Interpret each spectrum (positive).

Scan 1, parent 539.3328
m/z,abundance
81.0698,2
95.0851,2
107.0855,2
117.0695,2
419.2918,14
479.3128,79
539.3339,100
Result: Ion C31H48NaO6+, likely [M+Na]+ of C31H48O6; structure open. Eluted at 7.5 min.
Ranked candidates for C31H48O6 [M+Na]+: CC(=O)OC1CC2C3CCC4=CC(=O)CCC4(C)C3CC(OC(C)=O)C2(C)C1C(C)(O)CCCC(C)C (13%); CC(=O)OC1C=C2C(=O)CC3C(C(OC(C)=O)CC4(C)C(C(C)CCCC(C)(C)O)CCC34)C2(C)CC1 (4%); none of these (83%)
Fragment ions: m/z 419.2918 C27H40NaO2+; m/z 479.3128 C29H44NaO4+ (C2H4O2 lost); m/z 539.3339 precursor

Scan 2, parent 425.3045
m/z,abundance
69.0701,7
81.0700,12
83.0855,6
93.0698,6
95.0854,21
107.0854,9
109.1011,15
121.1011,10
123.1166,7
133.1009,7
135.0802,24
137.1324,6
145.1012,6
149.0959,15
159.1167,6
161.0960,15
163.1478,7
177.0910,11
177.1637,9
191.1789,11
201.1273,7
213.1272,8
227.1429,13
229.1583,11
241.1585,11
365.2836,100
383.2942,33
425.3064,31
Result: The ion is C28H41O3+. Eluted at 7.5 min.
Fragment ions: m/z 69.0701 C5H9+; m/z 81.0700 C6H9+; m/z 83.0855 C6H11+; m/z 93.0698 C7H9+; m/z 95.0854 C7H11+; m/z 107.0854 C8H11+; m/z 109.1011 C8H13+; m/z 135.0802 C9H11O+; m/z 137.1324 C10H17+; m/z 145.1012 C11H13+; m/z 149.0959 C10H13O+; m/z 159.1167 C12H15+; m/z 161.0960 C11H13O+; m/z 163.1478 C12H19+; m/z 177.0910 C11H13O2+; m/z 177.1637 C13H21+; m/z 191.1789 C14H23+; m/z 201.1273 C14H17O+; m/z 213.1272 C15H17O+; m/z 227.1429 C16H19O+; m/z 229.1583 C16H21O+; m/z 241.1585 C17H21O+; m/z 365.2836 C26H37O+ (C2H4O2 lost); m/z 383.2942 C26H39O2+ (C2H2O lost); m/z 425.3064 precursor

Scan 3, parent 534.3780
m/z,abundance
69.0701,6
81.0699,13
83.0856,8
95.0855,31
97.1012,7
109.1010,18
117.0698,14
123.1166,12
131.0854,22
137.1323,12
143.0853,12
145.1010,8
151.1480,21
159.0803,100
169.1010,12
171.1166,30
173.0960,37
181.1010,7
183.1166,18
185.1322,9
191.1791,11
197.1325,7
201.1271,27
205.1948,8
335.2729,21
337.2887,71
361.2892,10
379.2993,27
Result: Ion C31H52NO6+, likely [M+NH4]+ of C31H48O6; structure open. Eluted at 7.6 min.
Fragment ions: m/z 69.0701 C5H9+; m/z 81.0699 C6H9+; m/z 83.0856 C6H11+; m/z 95.0855 C7H11+; m/z 97.1012 C7H13+; m/z 109.1010 C8H13+; m/z 117.0698 C9H9+; m/z 131.0854 C10H11+; m/z 137.1323 C10H17+; m/z 143.0853 C11H11+; m/z 145.1010 C11H13+; m/z 151.1480 C11H19+; m/z 159.0803 C11H11O+; m/z 169.1010 C13H13+; m/z 171.1166 C13H15+; m/z 173.0960 C12H13O+; m/z 181.1010 C14H13+; m/z 183.1166 C14H15+; m/z 185.1322 C14H17+; m/z 191.1791 C14H23+; m/z 197.1325 C15H17+; m/z 201.1271 C14H17O+; m/z 205.1948 C15H25+; m/z 337.2887 C25H37+

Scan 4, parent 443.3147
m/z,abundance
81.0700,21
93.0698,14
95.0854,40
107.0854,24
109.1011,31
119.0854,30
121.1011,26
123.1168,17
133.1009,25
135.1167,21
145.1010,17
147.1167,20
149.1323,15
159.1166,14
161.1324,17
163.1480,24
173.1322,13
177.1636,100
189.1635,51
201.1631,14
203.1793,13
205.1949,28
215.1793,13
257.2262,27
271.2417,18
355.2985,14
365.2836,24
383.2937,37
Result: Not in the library, but it fragments like 2a-Acetoxy-3,22-stictandione (CC(=O)OC1CC2(C)C(CCC3(C)C2CCC2C4(C)CCC(C)(C)C(=O)C4CCC23C)C(C)(C)C1=O) offset by -56.0626 = -C4H8. So [M+H]+ of C28H42O4. Treat the relationship as a lead only. Eluted at 7.6 min.
Fragment ions: m/z 81.0700 C6H9+; m/z 93.0698 C7H9+; m/z 95.0854 C7H11+; m/z 107.0854 C8H11+; m/z 109.1011 C8H13+; m/z 119.0854 C9H11+; m/z 145.1010 C11H13+; m/z 147.1167 C11H15+; m/z 149.1323 C11H17+; m/z 159.1166 C12H15+; m/z 161.1324 C12H17+; m/z 163.1480 C12H19+; m/z 173.1322 C13H17+; m/z 177.1636 C13H21+; m/z 189.1635 C14H21+; m/z 201.1631 C15H21+; m/z 203.1793 C15H23+; m/z 215.1793 C16H23+; m/z 365.2836 C26H37O+ (C2H6O3 lost); m/z 383.2937 C26H39O2+ (C2H4O2 lost)

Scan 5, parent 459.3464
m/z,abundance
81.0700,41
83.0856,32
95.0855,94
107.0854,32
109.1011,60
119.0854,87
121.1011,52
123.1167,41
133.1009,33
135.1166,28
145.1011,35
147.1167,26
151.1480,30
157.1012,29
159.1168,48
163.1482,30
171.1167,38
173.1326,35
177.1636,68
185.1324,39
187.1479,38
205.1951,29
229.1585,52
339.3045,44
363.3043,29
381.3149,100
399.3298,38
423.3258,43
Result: Ion C29H47O4+, likely [M+H]+ of C29H46O4; structure open. Eluted at 7.6 min.
Fragment ions: m/z 81.0700 C6H9+; m/z 83.0856 C6H11+; m/z 95.0855 C7H11+; m/z 107.0854 C8H11+; m/z 109.1011 C8H13+; m/z 119.0854 C9H11+; m/z 145.1011 C11H13+; m/z 147.1167 C11H15+; m/z 151.1480 C11H19+; m/z 157.1012 C12H13+; m/z 159.1168 C12H15+; m/z 163.1482 C12H19+; m/z 171.1167 C13H15+; m/z 173.1326 C13H17+; m/z 177.1636 C13H21+; m/z 185.1324 C14H17+; m/z 187.1479 C14H19+; m/z 205.1951 C15H25+; m/z 229.1585 C16H21O+; m/z 339.3045 C25H39+; m/z 363.3043 C27H39+ (C2H8O4 lost); m/z 381.3149 C27H41O+ (C2H6O3 lost); m/z 423.3258 C29H43O2+ (2 H2O lost)

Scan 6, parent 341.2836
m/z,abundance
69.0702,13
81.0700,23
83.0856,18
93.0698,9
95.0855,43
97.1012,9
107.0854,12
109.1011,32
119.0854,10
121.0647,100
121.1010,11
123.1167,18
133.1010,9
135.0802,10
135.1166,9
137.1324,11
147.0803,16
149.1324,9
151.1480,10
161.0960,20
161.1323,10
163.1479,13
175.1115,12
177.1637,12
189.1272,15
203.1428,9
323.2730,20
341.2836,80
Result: The ion is C24H37O+. Eluted at 7.6 min.
Fragment ions: m/z 69.0702 C5H9+; m/z 81.0700 C6H9+; m/z 83.0856 C6H11+; m/z 93.0698 C7H9+; m/z 95.0855 C7H11+; m/z 97.1012 C7H13+; m/z 107.0854 C8H11+; m/z 109.1011 C8H13+; m/z 119.0854 C9H11+; m/z 121.0647 C8H9O+; m/z 135.0802 C9H11O+; m/z 137.1324 C10H17+; m/z 147.0803 C10H11O+; m/z 149.1324 C11H17+; m/z 151.1480 C11H19+; m/z 161.0960 C11H13O+; m/z 161.1323 C12H17+; m/z 163.1479 C12H19+; m/z 175.1115 C12H15O+; m/z 177.1637 C13H21+; m/z 189.1272 C13H17O+; m/z 203.1428 C14H19O+; m/z 323.2730 C24H35+ (H2O lost); m/z 341.2836 precursor

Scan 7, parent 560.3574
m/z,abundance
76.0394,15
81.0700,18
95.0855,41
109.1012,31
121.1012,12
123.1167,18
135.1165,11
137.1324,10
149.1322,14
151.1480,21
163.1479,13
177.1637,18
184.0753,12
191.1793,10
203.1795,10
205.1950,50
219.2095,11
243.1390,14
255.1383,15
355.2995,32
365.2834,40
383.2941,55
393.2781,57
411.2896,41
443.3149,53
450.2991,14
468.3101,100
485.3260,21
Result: Ion C32H50NO7+, likely [M+H]+ of C32H49NO7; structure open. Eluted at 7.6 min.
Fragment ions: m/z 76.0394 C2H6NO2+; m/z 81.0700 C6H9+; m/z 95.0855 C7H11+; m/z 109.1012 C8H13+; m/z 137.1324 C10H17+; m/z 149.1322 C11H17+; m/z 151.1480 C11H19+; m/z 163.1479 C12H19+; m/z 177.1637 C13H21+; m/z 184.0753 C12H10NO+; m/z 191.1793 C14H23+; m/z 203.1795 C15H23+; m/z 205.1950 C15H25+; m/z 219.2095 C16H27+; m/z 255.1383 C17H19O2+; m/z 355.2995 C25H39O+; m/z 365.2834 C26H37O+; m/z 383.2941 C26H39O2+; m/z 393.2781 C27H37O2+; m/z 411.2896 C27H39O3+; m/z 443.3149 C28H43O4+; m/z 450.2991 C29H40NO3+; m/z 468.3101 C29H42NO4+ (C3H8O3 lost); m/z 485.3260 C30H45O5+ (C2H5NO2 lost)

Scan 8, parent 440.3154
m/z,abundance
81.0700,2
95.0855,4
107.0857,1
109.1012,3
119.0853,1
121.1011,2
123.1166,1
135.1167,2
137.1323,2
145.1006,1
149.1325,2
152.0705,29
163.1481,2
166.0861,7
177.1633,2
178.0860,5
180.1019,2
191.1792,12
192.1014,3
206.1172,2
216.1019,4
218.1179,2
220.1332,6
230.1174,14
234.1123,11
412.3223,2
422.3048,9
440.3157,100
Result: The ion is C28H42NO3+. Eluted at 7.6 min.
Fragment ions: m/z 81.0700 C6H9+; m/z 95.0855 C7H11+; m/z 107.0857 C8H11+; m/z 109.1012 C8H13+; m/z 119.0853 C9H11+; m/z 137.1323 C10H17+; m/z 145.1006 C11H13+; m/z 149.1325 C11H17+; m/z 152.0705 C8H10NO2+; m/z 163.1481 C12H19+; m/z 166.0861 C9H12NO2+; m/z 177.1633 C13H21+; m/z 178.0860 C10H12NO2+; m/z 180.1019 C10H14NO2+; m/z 191.1792 C14H23+; m/z 192.1014 C11H14NO2+; m/z 206.1172 C12H16NO2+; m/z 216.1019 C13H14NO2+; m/z 218.1179 C13H16NO2+; m/z 220.1332 C13H18NO2+; m/z 230.1174 C14H16NO2+; m/z 234.1123 C13H16NO3+; m/z 422.3048 C28H40NO2+ (H2O lost); m/z 440.3157 precursor

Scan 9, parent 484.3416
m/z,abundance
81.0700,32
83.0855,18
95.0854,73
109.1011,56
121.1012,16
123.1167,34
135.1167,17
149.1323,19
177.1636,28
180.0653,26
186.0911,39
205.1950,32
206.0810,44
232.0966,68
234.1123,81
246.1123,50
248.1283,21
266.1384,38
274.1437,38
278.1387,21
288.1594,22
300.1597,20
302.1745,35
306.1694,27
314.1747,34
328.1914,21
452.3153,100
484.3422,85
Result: The ion is C30H46NO4+. Eluted at 7.6 min.
Fragment ions: m/z 81.0700 C6H9+; m/z 83.0855 C6H11+; m/z 95.0854 C7H11+; m/z 109.1011 C8H13+; m/z 149.1323 C11H17+; m/z 177.1636 C13H21+; m/z 180.0653 C9H10NO3+; m/z 186.0911 C12H12NO+; m/z 205.1950 C15H25+; m/z 206.0810 C11H12NO3+; m/z 232.0966 C13H14NO3+; m/z 234.1123 C13H16NO3+; m/z 246.1123 C14H16NO3+; m/z 248.1283 C14H18NO3+; m/z 266.1384 C14H20NO4+; m/z 274.1437 C16H20NO3+; m/z 278.1387 C15H20NO4+; m/z 288.1594 C17H22NO3+; m/z 300.1597 C18H22NO3+; m/z 302.1745 C18H24NO3+; m/z 306.1694 C17H24NO4+; m/z 314.1747 C19H24NO3+; m/z 328.1914 C20H26NO3+; m/z 452.3153 C29H42NO3+ (CH4O lost); m/z 484.3422 precursor

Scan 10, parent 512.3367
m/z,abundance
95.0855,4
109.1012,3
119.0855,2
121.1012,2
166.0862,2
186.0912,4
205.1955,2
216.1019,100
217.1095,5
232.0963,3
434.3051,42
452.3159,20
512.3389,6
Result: The ion is C31H46NO5+. Eluted at 7.6 min.
Fragment ions: m/z 95.0855 C7H11+; m/z 186.0912 C12H12NO+; m/z 216.1019 C13H14NO2+; m/z 434.3051 C29H40NO2+ (C2H6O3 lost); m/z 452.3159 C29H42NO3+ (C2H4O2 lost); m/z 512.3389 precursor

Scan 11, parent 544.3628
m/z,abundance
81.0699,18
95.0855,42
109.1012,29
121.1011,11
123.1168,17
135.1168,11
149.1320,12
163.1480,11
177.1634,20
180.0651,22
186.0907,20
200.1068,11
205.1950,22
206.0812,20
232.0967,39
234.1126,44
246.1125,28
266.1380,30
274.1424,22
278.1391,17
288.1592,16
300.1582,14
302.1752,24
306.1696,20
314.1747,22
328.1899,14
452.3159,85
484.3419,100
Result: Ion C32H50NO6+, likely [M+H]+ of C32H49NO6; structure open. Eluted at 7.7 min.
Fragment ions: m/z 81.0699 C6H9+; m/z 95.0855 C7H11+; m/z 109.1012 C8H13+; m/z 149.1320 C11H17+; m/z 163.1480 C12H19+; m/z 177.1634 C13H21+; m/z 180.0651 C9H10NO3+; m/z 186.0907 C12H12NO+; m/z 200.1068 C13H14NO+; m/z 205.1950 C15H25+; m/z 206.0812 C11H12NO3+; m/z 232.0967 C13H14NO3+; m/z 234.1126 C13H16NO3+; m/z 246.1125 C14H16NO3+; m/z 266.1380 C14H20NO4+; m/z 274.1424 C16H20NO3+; m/z 278.1391 C15H20NO4+; m/z 288.1592 C17H22NO3+; m/z 300.1582 C18H22NO3+; m/z 302.1752 C18H24NO3+; m/z 306.1696 C17H24NO4+; m/z 314.1747 C19H24NO3+; m/z 328.1899 C20H26NO3+; m/z 452.3159 C29H42NO3+ (C3H8O3 lost); m/z 484.3419 C30H46NO4+ (C2H4O2 lost)

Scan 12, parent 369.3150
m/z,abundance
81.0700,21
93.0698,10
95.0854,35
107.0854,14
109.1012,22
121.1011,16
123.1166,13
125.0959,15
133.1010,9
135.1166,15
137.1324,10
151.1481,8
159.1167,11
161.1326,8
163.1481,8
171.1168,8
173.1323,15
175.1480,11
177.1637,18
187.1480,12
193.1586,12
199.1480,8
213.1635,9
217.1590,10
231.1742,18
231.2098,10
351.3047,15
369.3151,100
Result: The ion is C26H41O+. Eluted at 7.7 min.
Fragment ions: m/z 81.0700 C6H9+; m/z 93.0698 C7H9+; m/z 95.0854 C7H11+; m/z 107.0854 C8H11+; m/z 109.1012 C8H13+; m/z 125.0959 C8H13O+; m/z 137.1324 C10H17+; m/z 151.1481 C11H19+; m/z 159.1167 C12H15+; m/z 161.1326 C12H17+; m/z 163.1481 C12H19+; m/z 171.1168 C13H15+; m/z 173.1323 C13H17+; m/z 175.1480 C13H19+; m/z 177.1637 C13H21+; m/z 187.1480 C14H19+; m/z 193.1586 C13H21O+; m/z 199.1480 C15H19+; m/z 213.1635 C16H21+; m/z 217.1590 C15H21O+; m/z 231.1742 C16H23O+; m/z 231.2098 C17H27+; m/z 351.3047 C26H39+ (H2O lost); m/z 369.3151 precursor

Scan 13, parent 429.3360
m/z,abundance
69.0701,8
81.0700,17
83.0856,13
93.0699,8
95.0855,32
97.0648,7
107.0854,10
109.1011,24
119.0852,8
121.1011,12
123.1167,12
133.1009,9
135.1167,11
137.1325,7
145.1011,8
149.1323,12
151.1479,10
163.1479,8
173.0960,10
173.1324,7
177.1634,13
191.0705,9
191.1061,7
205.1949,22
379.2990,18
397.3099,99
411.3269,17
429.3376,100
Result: The ion is C28H45O3+. Eluted at 7.7 min.
Fragment ions: m/z 69.0701 C5H9+; m/z 81.0700 C6H9+; m/z 83.0856 C6H11+; m/z 93.0699 C7H9+; m/z 95.0855 C7H11+; m/z 97.0648 C6H9O+; m/z 107.0854 C8H11+; m/z 109.1011 C8H13+; m/z 119.0852 C9H11+; m/z 137.1325 C10H17+; m/z 145.1011 C11H13+; m/z 149.1323 C11H17+; m/z 151.1479 C11H19+; m/z 163.1479 C12H19+; m/z 173.0960 C12H13O+; m/z 173.1324 C13H17+; m/z 177.1634 C13H21+; m/z 191.0705 C11H11O3+; m/z 191.1061 C12H15O2+; m/z 205.1949 C15H25+; m/z 379.2990 C27H39O+ (CH6O2 lost); m/z 397.3099 C27H41O2+ (CH4O lost); m/z 411.3269 C28H43O2+ (H2O lost); m/z 429.3376 precursor

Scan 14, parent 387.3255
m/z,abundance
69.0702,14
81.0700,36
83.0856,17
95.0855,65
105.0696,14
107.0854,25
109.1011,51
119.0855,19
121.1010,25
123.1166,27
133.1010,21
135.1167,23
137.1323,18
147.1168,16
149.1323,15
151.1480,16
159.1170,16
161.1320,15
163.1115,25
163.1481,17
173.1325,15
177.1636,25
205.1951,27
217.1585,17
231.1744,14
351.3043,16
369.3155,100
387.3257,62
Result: The ion is C26H43O2+. Eluted at 7.7 min.
Fragment ions: m/z 69.0702 C5H9+; m/z 81.0700 C6H9+; m/z 83.0856 C6H11+; m/z 95.0855 C7H11+; m/z 105.0696 C8H9+; m/z 107.0854 C8H11+; m/z 109.1011 C8H13+; m/z 119.0855 C9H11+; m/z 137.1323 C10H17+; m/z 147.1168 C11H15+; m/z 149.1323 C11H17+; m/z 151.1480 C11H19+; m/z 159.1170 C12H15+; m/z 161.1320 C12H17+; m/z 163.1115 C11H15O+; m/z 163.1481 C12H19+; m/z 173.1325 C13H17+; m/z 177.1636 C13H21+; m/z 205.1951 C15H25+; m/z 217.1585 C15H21O+; m/z 231.1744 C16H23O+; m/z 351.3043 C26H39+ (2 H2O lost); m/z 369.3155 C26H41O+ (H2O lost); m/z 387.3257 precursor

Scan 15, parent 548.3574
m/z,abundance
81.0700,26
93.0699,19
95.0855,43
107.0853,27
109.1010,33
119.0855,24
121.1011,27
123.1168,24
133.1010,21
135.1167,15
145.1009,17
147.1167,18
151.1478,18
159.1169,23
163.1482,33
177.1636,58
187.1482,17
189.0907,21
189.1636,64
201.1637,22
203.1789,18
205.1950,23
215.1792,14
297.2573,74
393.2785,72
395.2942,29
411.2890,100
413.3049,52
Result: Ion C31H50NO7+, likely [M+NH4]+ of C31H46O7; structure open. Eluted at 7.7 min.
Fragment ions: m/z 81.0700 C6H9+; m/z 93.0699 C7H9+; m/z 95.0855 C7H11+; m/z 107.0853 C8H11+; m/z 109.1010 C8H13+; m/z 119.0855 C9H11+; m/z 145.1009 C11H13+; m/z 147.1167 C11H15+; m/z 151.1478 C11H19+; m/z 159.1169 C12H15+; m/z 163.1482 C12H19+; m/z 177.1636 C13H21+; m/z 187.1482 C14H19+; m/z 189.0907 C12H13O2+; m/z 189.1636 C14H21+; m/z 201.1637 C15H21+; m/z 203.1789 C15H23+; m/z 205.1950 C15H25+; m/z 215.1792 C16H23+; m/z 297.2573 C22H33+; m/z 395.2942 C27H39O2+; m/z 411.2890 C27H39O3+; m/z 413.3049 C27H41O3+

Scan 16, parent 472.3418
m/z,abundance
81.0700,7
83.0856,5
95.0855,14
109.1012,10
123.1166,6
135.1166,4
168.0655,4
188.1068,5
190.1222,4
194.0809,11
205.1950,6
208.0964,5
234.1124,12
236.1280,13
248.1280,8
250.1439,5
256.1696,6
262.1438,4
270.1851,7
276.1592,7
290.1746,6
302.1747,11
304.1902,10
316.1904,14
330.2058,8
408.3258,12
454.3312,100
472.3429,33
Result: The ion is C29H46NO4+. Eluted at 7.7 min.
Fragment ions: m/z 81.0700 C6H9+; m/z 83.0856 C6H11+; m/z 95.0855 C7H11+; m/z 109.1012 C8H13+; m/z 168.0655 C8H10NO3+; m/z 188.1068 C12H14NO+; m/z 190.1222 C12H16NO+; m/z 194.0809 C10H12NO3+; m/z 205.1950 C15H25+; m/z 208.0964 C11H14NO3+; m/z 234.1124 C13H16NO3+; m/z 236.1280 C13H18NO3+; m/z 248.1280 C14H18NO3+; m/z 250.1439 C14H20NO3+; m/z 256.1696 C17H22NO+; m/z 262.1438 C15H20NO3+; m/z 270.1851 C18H24NO+; m/z 276.1592 C16H22NO3+; m/z 290.1746 C17H24NO3+; m/z 302.1747 C18H24NO3+; m/z 304.1902 C18H26NO3+; m/z 316.1904 C19H26NO3+; m/z 330.2058 C20H28NO3+; m/z 408.3258 C28H42NO+ (CH2O2 + H2O lost); m/z 454.3312 C29H44NO3+ (H2O lost); m/z 472.3429 precursor

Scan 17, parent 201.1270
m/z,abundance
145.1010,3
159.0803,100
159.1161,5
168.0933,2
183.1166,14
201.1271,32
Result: The ion is C14H17O+. Eluted at 7.7 min.
Fragment ions: m/z 159.0803 C11H11O+ (C3H6 lost); m/z 159.1161 C12H15+ (C2H2O lost); m/z 183.1166 C14H15+ (H2O lost); m/z 201.1271 precursor

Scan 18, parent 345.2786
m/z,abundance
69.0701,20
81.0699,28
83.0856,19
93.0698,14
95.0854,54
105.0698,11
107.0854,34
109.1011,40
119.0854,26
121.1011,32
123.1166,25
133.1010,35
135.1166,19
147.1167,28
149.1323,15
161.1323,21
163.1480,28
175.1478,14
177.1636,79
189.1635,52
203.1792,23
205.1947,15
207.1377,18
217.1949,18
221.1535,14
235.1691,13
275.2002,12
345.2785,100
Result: The ion is C23H37O2+. Eluted at 7.7 min.
Fragment ions: m/z 69.0701 C5H9+; m/z 81.0699 C6H9+; m/z 83.0856 C6H11+; m/z 93.0698 C7H9+; m/z 95.0854 C7H11+; m/z 105.0698 C8H9+; m/z 107.0854 C8H11+; m/z 109.1011 C8H13+; m/z 119.0854 C9H11+; m/z 147.1167 C11H15+; m/z 149.1323 C11H17+; m/z 161.1323 C12H17+; m/z 163.1480 C12H19+; m/z 175.1478 C13H19+; m/z 177.1636 C13H21+; m/z 189.1635 C14H21+; m/z 203.1792 C15H23+; m/z 205.1947 C15H25+; m/z 207.1377 C13H19O2+; m/z 217.1949 C16H25+; m/z 221.1535 C14H21O2+; m/z 235.1691 C15H23O2+; m/z 275.2002 C18H27O2+ (C5H10 lost); m/z 345.2785 precursor

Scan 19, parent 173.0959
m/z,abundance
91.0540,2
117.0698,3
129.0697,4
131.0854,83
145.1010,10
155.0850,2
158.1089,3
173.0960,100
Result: The ion is C12H13O+. Eluted at 7.7 min.
Fragment ions: m/z 129.0697 C10H9+ (C2H4O lost); m/z 131.0854 C10H11+ (C2H2O lost); m/z 145.1010 C11H13+ (CO lost); m/z 173.0960 precursor

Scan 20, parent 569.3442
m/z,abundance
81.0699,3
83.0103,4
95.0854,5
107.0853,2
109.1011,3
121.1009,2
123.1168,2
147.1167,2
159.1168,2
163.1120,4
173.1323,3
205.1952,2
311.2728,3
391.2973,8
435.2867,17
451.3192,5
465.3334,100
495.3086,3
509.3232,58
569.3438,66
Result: Ion C32H50NaO7+, likely [M+Na]+ of C32H50O7; structure open. Eluted at 7.7 min.
Fragment ions: m/z 83.0103 C2H4NaO2+; m/z 95.0854 C7H11+; m/z 391.2973 C26H40NaO+; m/z 435.2867 C27H40NaO3+; m/z 465.3334 C29H46NaO3+; m/z 509.3232 C30H46NaO5+ (C2H4O2 lost); m/z 569.3438 precursor

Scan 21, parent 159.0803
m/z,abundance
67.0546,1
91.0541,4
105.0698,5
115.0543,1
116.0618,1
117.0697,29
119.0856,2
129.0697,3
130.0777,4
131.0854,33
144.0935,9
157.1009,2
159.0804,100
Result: The ion is C11H11O+. Co-elutes with scan 17, which gives this ion as a fragment: possibly formed in the source. Eluted at 7.7 min.
Fragment ions: m/z 91.0541 C7H7+ (C4H4O lost); m/z 105.0698 C8H9+ (C3H2O lost); m/z 117.0697 C9H9+ (C2H2O lost); m/z 129.0697 C10H9+ (CH2O lost); m/z 130.0777 C10H10+•; m/z 131.0854 C10H11+ (CO lost); m/z 159.0804 precursor

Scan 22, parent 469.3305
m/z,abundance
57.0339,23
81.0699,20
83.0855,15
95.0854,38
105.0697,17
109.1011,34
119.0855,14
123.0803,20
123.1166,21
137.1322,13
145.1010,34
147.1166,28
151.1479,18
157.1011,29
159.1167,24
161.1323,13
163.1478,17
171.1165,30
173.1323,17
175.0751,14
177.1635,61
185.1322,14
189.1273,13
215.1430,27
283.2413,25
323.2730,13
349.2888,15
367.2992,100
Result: The ion is C30H45O4+. Eluted at 7.7 min.
Fragment ions: m/z 57.0339 C3H5O+; m/z 81.0699 C6H9+; m/z 83.0855 C6H11+; m/z 95.0854 C7H11+; m/z 105.0697 C8H9+; m/z 109.1011 C8H13+; m/z 119.0855 C9H11+; m/z 123.0803 C8H11O+; m/z 137.1322 C10H17+; m/z 145.1010 C11H13+; m/z 147.1166 C11H15+; m/z 151.1479 C11H19+; m/z 157.1011 C12H13+; m/z 159.1167 C12H15+; m/z 161.1323 C12H17+; m/z 163.1478 C12H19+; m/z 171.1165 C13H15+; m/z 173.1323 C13H17+; m/z 175.0751 C11H11O2+; m/z 177.1635 C13H21+; m/z 185.1322 C14H17+; m/z 189.1273 C13H17O+; m/z 215.1430 C15H19O+; m/z 283.2413 C21H31+; m/z 323.2730 C24H35+; m/z 349.2888 C26H37+; m/z 367.2992 C26H39O+

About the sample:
Source given for the study: environmental samples
Mass spectrometer: Q Exactive
Method: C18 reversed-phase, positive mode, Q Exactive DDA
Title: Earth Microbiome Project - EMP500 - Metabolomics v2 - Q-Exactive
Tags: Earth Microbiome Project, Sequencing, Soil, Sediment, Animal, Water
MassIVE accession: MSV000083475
